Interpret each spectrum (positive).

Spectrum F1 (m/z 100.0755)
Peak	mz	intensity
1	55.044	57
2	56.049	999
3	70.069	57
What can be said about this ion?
Ion formula C5H10NO+; adduct and structure open. Retention time: 526 s.
Peak assignments: m/z 56.049 C3H6N+

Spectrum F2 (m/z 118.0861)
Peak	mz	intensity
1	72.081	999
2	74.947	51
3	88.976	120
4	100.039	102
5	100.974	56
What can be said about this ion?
Ion formula C5H12NO2+; adduct and structure open. Class: Carboxylic acids and derivatives. Retention time: 81 s.
Peak assignments: m/z 72.081 C4H10N+

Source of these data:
Organism or sample type: Homo sapiens
Acquired on: LTQ Orbitrap Velos (Thermo Scientific)
This injection: material: maternal plasma
Study: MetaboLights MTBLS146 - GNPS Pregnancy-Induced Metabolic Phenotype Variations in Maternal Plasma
